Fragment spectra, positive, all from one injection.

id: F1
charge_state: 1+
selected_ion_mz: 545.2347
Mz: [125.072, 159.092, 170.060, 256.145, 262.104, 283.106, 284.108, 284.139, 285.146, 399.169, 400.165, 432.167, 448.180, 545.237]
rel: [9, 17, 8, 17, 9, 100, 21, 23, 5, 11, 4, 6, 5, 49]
C25H33N6O8+; most likely C25H32N6O8 as [M+H]+. No structure assigned. Likely class: Polypeptides. Retention 90 s.
Structure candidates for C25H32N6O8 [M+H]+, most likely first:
NC(=O)CCC(NC(=O)C(CC(=O)O)NC(=O)C(Cc1c[nH]c2ccccc12)NC(=O)C1CCCN1)C(=O)O (in silico): 0.21
other: 0.79
Fragment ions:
545.237: precursor
448.180: C20H26N5O7+ (loss of C5H7NO)
400.165: C24H22N3O3+ (loss of CH11N3O5)
284.139: C16H18N3O2+
283.106: C16H15N2O3+
256.145: C15H18N3O+
170.060: C11H8NO+
159.092: C10H11N2+
125.072: C6H9N2O+

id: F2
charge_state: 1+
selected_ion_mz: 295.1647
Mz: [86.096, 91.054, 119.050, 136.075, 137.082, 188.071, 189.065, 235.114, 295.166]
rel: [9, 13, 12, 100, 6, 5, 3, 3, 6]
[M+H]+ of C15H22N2O4: H-Tyr-Leu-OH, CC(C)CC(NC(=O)C(N)Cc1ccc(O)cc1)C(=O)O, or an isomer much like it. Likely class: Carboxylic acids and derivatives. Retention 85 s.
Structure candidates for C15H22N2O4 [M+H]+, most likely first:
H-Tyr-Leu-OH, CC(C)CC(NC(=O)C(N)Cc1ccc(O)cc1)C(=O)O: 0.38
H-Tyr-Ile-OH, CCC(C)C(NC(=O)C(N)Cc1ccc(O)cc1)C(=O)O: 0.09
other: 0.53
Fragment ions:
295.166: precursor
136.075: C8H10NO+ (loss of C7H13NO3)
119.050: C8H7O+ (loss of C7H16N2O3)
91.054: C7H7+
86.096: C5H12N+

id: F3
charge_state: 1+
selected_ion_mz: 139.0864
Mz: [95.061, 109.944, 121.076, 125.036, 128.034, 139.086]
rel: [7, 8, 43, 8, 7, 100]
C7H11N2O+; most likely C7H10N2O as [M+H]+. No structure assigned. Retention 84 s.
Structure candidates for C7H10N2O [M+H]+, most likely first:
1-(4-amino-2-pyridinyl)ethanol, CC(O)c1cc(N)ccn1: 0.28
2-(pyridin-2-ylamino)ethanol, OCCNc1ccccn1: 0.05
3-(1H-imidazol-2-yl)but-2-en-1-ol, CC(=CCO)c1ncc[nH]1: 0.04
other: 0.63
Fragment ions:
139.086: precursor
121.076: C7H9N2+ (loss of H2O)
95.061: C5H7N2+ (loss of C2H4O)

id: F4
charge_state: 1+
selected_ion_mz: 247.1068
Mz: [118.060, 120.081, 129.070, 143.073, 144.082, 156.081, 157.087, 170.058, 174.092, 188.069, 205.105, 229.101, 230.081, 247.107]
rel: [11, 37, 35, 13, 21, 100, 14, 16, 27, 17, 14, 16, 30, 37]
C13H15N2O3+; most likely C13H14N2O3 as [M+H]+. No structure assigned. Retention 84 s.
Structure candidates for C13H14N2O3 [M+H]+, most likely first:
O=C(O)C1Cc2c([nH]c3ccccc23)C(CO)N1: 0.50
O=C(O)C1Cc2c([nH]c3ccccc23)CN1CO: 0.04
N-Acetyltryptophan, CC(=O)NC(Cc1c[nH]c2ccccc12)C(=O)O: 0.03
other: 0.43
Fragment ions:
247.107: precursor
230.081: C13H12NO3+ (loss of NH3)
188.069: C11H10NO2+ (loss of C2H5NO)
174.092: C11H12NO+ (loss of C2H3NO2)
170.058: C11H8NO+ (loss of C2H7NO2)
156.081: C11H10N+ (loss of C2H5NO3)
144.082: C10H10N+ (loss of C3H5NO3)
129.070: C10H9+ (loss of C3H6N2O3)
120.081: C8H10N+ (loss of C5H5NO3)

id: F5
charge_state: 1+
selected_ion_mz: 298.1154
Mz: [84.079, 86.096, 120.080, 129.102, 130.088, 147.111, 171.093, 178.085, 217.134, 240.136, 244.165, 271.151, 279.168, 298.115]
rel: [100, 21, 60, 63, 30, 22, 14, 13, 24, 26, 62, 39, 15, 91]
Ion formula C14H17N3NaO3+; adduct and structure open. Likely class: Carboxylic acids and derivatives. Another ion of the same compound would help confirm this. Retention 76 s.
Fragment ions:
298.115: precursor
217.134: C13H17N2O+ (loss of CNNaO2)
129.102: C6H13N2O+ (loss of C8H4NNaO2)
120.080: C8H10N+ (loss of C6H7N2NaO3)
86.096: C5H12N+
84.079: C5H10N+

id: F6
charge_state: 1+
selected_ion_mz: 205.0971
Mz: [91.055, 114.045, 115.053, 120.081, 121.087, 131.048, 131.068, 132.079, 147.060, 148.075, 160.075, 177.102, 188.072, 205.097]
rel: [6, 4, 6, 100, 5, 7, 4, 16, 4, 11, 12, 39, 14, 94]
Ion formula C11H13N2O2+; adduct and structure open. Likely class: Carboxylic acids and derivatives. Retention 85 s.
Fragment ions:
205.097: precursor
188.072: C11H10NO2+ (loss of NH3)
177.102: C10H13N2O+ (loss of CO)
160.075: C10H10NO+ (loss of CH3NO)
148.075: C9H10NO+ (loss of C2H3NO)
132.079: C9H10N+ (loss of C2H3NO2)
131.048: C9H7O+ (loss of C2H6N2O)
120.081: C8H10N+ (loss of C3H3NO2)
115.053: C9H7+ (loss of C2H6N2O2)
91.055: C7H7+ (loss of C4H6N2O2)

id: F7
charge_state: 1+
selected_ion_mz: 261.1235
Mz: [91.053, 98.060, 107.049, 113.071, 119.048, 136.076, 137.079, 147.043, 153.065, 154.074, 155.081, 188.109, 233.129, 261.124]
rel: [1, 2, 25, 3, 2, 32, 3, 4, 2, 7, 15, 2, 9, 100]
Formula C14H16N2O3, ion [M+H]+. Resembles cyclo(tyrosyl-prolyl) (N12CCCC1C(O)=NC(Cc1ccc(O)cc1)C2=O) but not peak for peak; possibly an isomer. Belongs to Carboxylic acids and derivatives. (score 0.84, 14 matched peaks). Retention 88 s.
Fragment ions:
261.124: precursor
233.129: C13H17N2O2+ (loss of CO)
155.081: C7H11N2O2+ (loss of C7H6O)
153.065: C7H9N2O2+ (loss of C7H8O)
147.043: C9H7O2+ (loss of C5H10N2O)
136.076: C8H10NO+ (loss of C6H7NO2)
119.048: C8H7O+ (loss of C6H10N2O2)
113.071: C5H9N2O+ (loss of C9H8O2)
107.049: C7H7O+ (loss of C7H10N2O2)
98.060: C5H8NO+ (loss of C9H9NO2)
91.053: C7H7+ (loss of C7H10N2O3)

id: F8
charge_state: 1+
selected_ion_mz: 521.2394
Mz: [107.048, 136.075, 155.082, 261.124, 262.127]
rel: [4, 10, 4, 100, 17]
Ion formula C28H33N4O6+; adduct and structure open. Likely class: Carboxylic acids and derivatives. Retention 89 s.
Fragment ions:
261.124: C14H17N2O3+
155.082: C7H11N2O2+
136.075: C8H10NO+

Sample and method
Organism listed for the study: Escherichia coli
Instrument: maXis 4G
Material: culture supernatant
Extract: solid-phase extraction, methanol eluate
Medium: tryptic soy broth
Title: AMG Bloom Attack
